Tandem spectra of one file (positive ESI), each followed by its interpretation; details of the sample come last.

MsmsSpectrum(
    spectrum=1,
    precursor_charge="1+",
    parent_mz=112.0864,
    ms2=[(67.041, 1), (68.049, 22, "C4H6N+ (loss of CH4N2)"), (82.052, 2), (83.060, 11, "C4H7N2+ (loss of CH3N)"), (95.060, 100, "C5H7N2+ (loss of NH3)"), (112.086, 13, "precursor")]
)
C5H9N3, seen as [M+H]+. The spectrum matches Histamine, NCCc1c[nH]cn1 (MSI level 2). Class: Organonitrogen compounds. It comes off at 10.8 min. Collision energy 35.

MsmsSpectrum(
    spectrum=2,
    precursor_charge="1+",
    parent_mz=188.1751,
    ms2=[(58.065, 3, "C3H8N+"), (72.044, 3, "C3H6NO+"), (72.080, 100, "C4H10N+ (*CCCCN)"), (84.080, 2, "C5H10N+"), (100.075, 88, "C5H10NO+ (*CCCNC(C)=O)"), (112.111, 1, "C7H14N+ (loss of C2H8N2O)"), (114.091, 2, "C6H12NO+ (loss of C3H10N2)"), (117.102, 5, "C5H13N2O+ (*NCCCNC(C)=O)"), (171.148, 19, "C9H19N2O+ (loss of NH3)"), (188.175, 9, "precursor")]
)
Level 2: N1-Acetylspermidine | C9H21N3O | [M+H]+ | CC(=O)NCCCNCCCCN. Class: Carboximidic acids and derivatives. It comes off at 10.8 min. Collision energy 35.

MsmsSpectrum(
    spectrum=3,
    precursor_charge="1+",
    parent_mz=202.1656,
    ms2=[(60.927, 4), (72.080, 76, "C4H10N+"), (97.075, 9, "C5H9N2+"), (102.909, 4), (114.066, 21, "C4H8N3O+ (loss of C4H12N2)"), (114.102, 47, "C5H12N3+ (loss of C3H8N2O)"), (142.133, 8, "C7H16N3+ (loss of CH4N2O)"), (143.117, 16, "C7H15N2O+ (loss of CH5N3)"), (158.035, 4), (161.989, 4), (168.113, 9), (185.139, 12, "C8H17N4O+ (loss of NH3)"), (202.165, 100, "precursor")]
)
Likely formula C8H19N5O ([M+H]+, ion C8H20N5O+). Class: Carboxylic acids and derivatives. It comes off at 10.9 min. Collision energy 35.
Possible structures for C8H19N5O [M+H]+ (probability): 6% N=C(N)NCCCCNC(=O)CCN (in silico); 4% 2-amino-N-[4-(diaminomethylideneamino)butyl]propanamide, CC(N)C(=O)NCCCCN=C(N)N (in silico); 4% CNCC(=O)NCCCCNC(=N)N (in silico); 86% something else

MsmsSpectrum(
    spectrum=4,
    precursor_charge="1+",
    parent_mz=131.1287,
    ms2=[(55.029, 4), (60.055, 27), (72.080, 100, "C4H10N+ (*CCCCN)"), (86.060, 10), (97.075, 6), (114.102, 18, "C5H12N3+ (loss of NH3)"), (131.128, 7, "precursor")]
)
Best structure, with high confidence: Agmatine, N=C(N)NCCCCN (C5H14N4, [M+H]+). Class: Organonitrogen compounds. It comes off at 11.0 min. Collision energy 35.
Possible structures for C5H14N4 [M+H]+ (probability): 95% Agmatine, N=C(N)NCCCCN; 5% something else

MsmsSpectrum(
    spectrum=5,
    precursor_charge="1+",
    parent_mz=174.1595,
    ms2=[(58.065, 11, "C3H8N+"), (72.080, 100, "C4H10N+"), (84.080, 13, "C5H10N+ (loss of C3H10N2O)"), (86.060, 32, "C4H8NO+ (loss of C4H12N2)"), (112.111, 7, "C7H14N+ (loss of CH6N2O)"), (154.850, 6), (156.148, 8, "C8H18N3+ (loss of H2O)"), (157.133, 17, "C8H17N2O+ (loss of NH3)"), (174.160, 10, "precursor")]
)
Likely formula C8H19N3O ([M+H]+, ion C8H20N3O+). Class: Carboxylic acids and derivatives. It comes off at 11.1 min. Collision energy 35.
Possible structures for C8H19N3O [M+H]+ (probability): 9% N-[3-(4-aminobutylamino)propyl]formamide, NCCCCNCCCNC=O (in silico); 6% NCCCCN(C=O)CCCN (in silico); 3% NCCCNCCCCNC=O (in silico); 82% something else

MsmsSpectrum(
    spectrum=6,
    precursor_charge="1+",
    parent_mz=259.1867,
    ms2=[(70.065, 9, "C4H8N+"), (72.080, 58, "C4H10N+"), (101.070, 24, "C4H9N2O+"), (114.102, 36, "C5H12N3+"), (154.097, 13, "C7H12N3O+"), (165.193, 8), (171.123, 19, "C7H15N4O+ (loss of C3H8N2O)"), (179.193, 8), (221.927, 8), (230.196, 9), (241.238, 8), (242.161, 15, "C10H20N5O2+ (loss of NH3)"), (243.982, 9), (259.187, 100, "precursor")]
)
Likely formula C10H22N6O2 ([M+H]+, ion C10H23N6O2+). Class: Carboxylic acids and derivatives. It comes off at 11.2 min. Collision energy 35.
Possible structures for C10H22N6O2 [M+H]+ (probability): 19% CC(N)C(=O)NCC(=O)NCCCCN=C(N)N (in silico); 81% something else

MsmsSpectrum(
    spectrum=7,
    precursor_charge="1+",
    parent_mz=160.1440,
    ms2=[(84.080, 100, "C5H10N+ (loss of C2H8N2O)"), (86.096, 63, "C5H12N+ (loss of C2H6N2O)"), (86.978, 19), (92.052, 21), (93.036, 20), (130.081, 17), (143.117, 30, "C7H15N2O+ (loss of NH3)")]
)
Composition C7H18N3O+; not identified further. It comes off at 11.4 min. Collision energy 35.

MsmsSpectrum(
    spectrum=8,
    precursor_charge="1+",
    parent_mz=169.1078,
    ms2=[(65.088, 17), (65.999, 16), (76.018, 20), (89.092, 19), (93.892, 19), (95.060, 100, "C5H7N2+ (loss of C2H6N2O)"), (112.086, 41, "C5H10N3+ (loss of C2H3NO)"), (122.071, 35, "C6H8N3+ (loss of CH5NO)"), (124.111, 20)]
)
Likely formula C7H12N4O ([M+H]+, ion C7H13N4O+). Class: Carboxylic acids and derivatives. It comes off at 11.4 min. Collision energy 35.
Possible structures for C7H12N4O [M+H]+ (probability): 46% 2-amino-N-[2-(1H-imidazol-5-yl)ethyl]acetamide, NCC(=O)NCCc1cnc[nH]1; 54% something else

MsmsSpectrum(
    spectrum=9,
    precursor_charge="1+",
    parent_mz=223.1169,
    ms2=[(73.028, 100, "C3H5O2+"), (74.917, 28), (89.059, 39, "C4H9O2+"), (164.929, 32)]
)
Composition C9H19O6+; not identified further. It comes off at 11.6 min. Collision energy 35.

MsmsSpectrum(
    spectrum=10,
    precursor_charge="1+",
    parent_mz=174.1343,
    ms2=[(54.898, 2), (60.055, 15), (70.065, 100, "C4H8N+"), (93.889, 2), (97.075, 7, "C5H9N2+ (loss of CH7N3O)"), (98.060, 18), (99.906, 2), (102.925, 2), (112.086, 10, "C5H10N3+ (loss of CH6N2O)"), (114.102, 4, "C5H12N3+ (loss of CH4N2O)"), (115.086, 15, "C5H11N2O+ (loss of CH5N3)"), (140.081, 3), (157.108, 14, "C6H13N4O+ (loss of NH3)"), (157.860, 2), (163.202, 2), (174.134, 17, "precursor")]
)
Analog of Arginine (N=C(N)NCCCC(N)C(=O)O); mass difference -0.9840, +HN -O. 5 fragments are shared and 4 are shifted. That gives C6H15N5O ([M+H]+). The scaffold is a hypothesis. It comes off at 11.9 min. Collision energy 35.

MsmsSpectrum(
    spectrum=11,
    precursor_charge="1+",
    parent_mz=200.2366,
    ms2=[(58.065, 72, "C3H8N+"), (63.975, 17), (86.096, 100, "C5H12N+"), (87.877, 20), (129.986, 17)]
)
Composition C13H30N+; not identified further. Class: Organonitrogen compounds. It comes off at 12.0 min. Collision energy 35.

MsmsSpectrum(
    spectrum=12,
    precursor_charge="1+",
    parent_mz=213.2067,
    ms2=[(67.934, 19), (84.080, 38, "C5H10N+"), (85.076, 39, "C4H9N2+"), (112.111, 100, "C7H14N+"), (129.138, 43, "C7H17N2+ (loss of C4H8N2)")]
)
Composition C11H25N4+; not identified further. It comes off at 12.2 min. Collision energy 35.

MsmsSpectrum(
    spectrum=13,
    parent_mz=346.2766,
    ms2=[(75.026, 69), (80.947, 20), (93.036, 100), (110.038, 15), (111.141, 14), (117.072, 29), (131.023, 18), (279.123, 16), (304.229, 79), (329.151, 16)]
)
Unknown. It comes off at 12.3 min. Collision energy 35.

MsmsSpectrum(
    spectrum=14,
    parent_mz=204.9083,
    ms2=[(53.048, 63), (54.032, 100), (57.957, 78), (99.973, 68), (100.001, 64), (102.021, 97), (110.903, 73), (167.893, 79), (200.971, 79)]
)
Unassigned. It comes off at 12.8 min. Collision energy 35.

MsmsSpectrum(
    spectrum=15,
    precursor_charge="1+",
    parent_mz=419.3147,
    ms2=[(71.085, 41, "C5H11+"), (85.101, 25, "C6H13+"), (149.022, 100, "C8H5O3+"), (190.157, 25), (375.749, 26)]
)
Composition C26H43O4+; not identified further. Class: Benzene and substituted derivatives. It comes off at 13.0 min. Collision energy 35.
Possible structures for C26H42O4 [M+H]+ (probability): 30% Diisononyl phthalate, CC(C)CCCCCCOC(=O)c1ccccc1C(=O)OCCCCCCC(C)C; 5% Maxacalcitol, C=C1C(=CC=C2CCCC3(C)C2CCC3C(C)OCCC(C)(C)O)CC(O)CC1O; 4% Octyl decyl phthalate, CCCCCCCCCCOC(=O)c1ccccc1C(=O)OCCCCCCCC; 61% something else

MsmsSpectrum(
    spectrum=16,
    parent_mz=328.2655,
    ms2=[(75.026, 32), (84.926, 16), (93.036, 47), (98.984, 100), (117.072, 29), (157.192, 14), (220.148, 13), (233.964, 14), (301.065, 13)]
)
No annotation. It comes off at 13.6 min. Collision energy 35.

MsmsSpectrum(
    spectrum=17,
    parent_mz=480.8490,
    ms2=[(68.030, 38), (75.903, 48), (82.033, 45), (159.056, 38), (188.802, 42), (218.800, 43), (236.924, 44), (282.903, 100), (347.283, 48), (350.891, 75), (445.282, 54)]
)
Not annotated. It comes off at 14.0 min. Collision energy 35.

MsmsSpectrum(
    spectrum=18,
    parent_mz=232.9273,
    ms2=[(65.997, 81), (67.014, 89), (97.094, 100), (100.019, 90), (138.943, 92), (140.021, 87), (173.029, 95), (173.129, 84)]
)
Unknown. It comes off at 14.2 min. Collision energy 35.

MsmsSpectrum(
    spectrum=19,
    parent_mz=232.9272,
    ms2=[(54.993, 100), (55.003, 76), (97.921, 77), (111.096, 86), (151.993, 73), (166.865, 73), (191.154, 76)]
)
Unknown. It comes off at 14.7 min. Collision energy 35.

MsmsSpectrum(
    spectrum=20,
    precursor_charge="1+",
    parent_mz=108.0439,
    ms2=[(53.038, 61, "C4H5+ (loss of C2HNO)"), (65.088, 30), (66.931, 27), (75.897, 30), (80.049, 100, "C5H6N+ (loss of CO)"), (81.033, 31, "C5H5O+ (loss of HCN)"), (104.000, 27), (108.044, 55, "precursor")]
)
Composition C6H6NO+; not identified further. It comes off at 14.9 min. Collision energy 35.

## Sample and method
Source: Homo sapiens
Acquired on: Obitrap ID-X Tribrid
Sample: material: tibial bone; decomposition stage: Fresh; time: 2-10 days (fresh, pre-placement); method: HILIC, positive ESI, metabolomics; clinical group: deceased body donor
Dataset: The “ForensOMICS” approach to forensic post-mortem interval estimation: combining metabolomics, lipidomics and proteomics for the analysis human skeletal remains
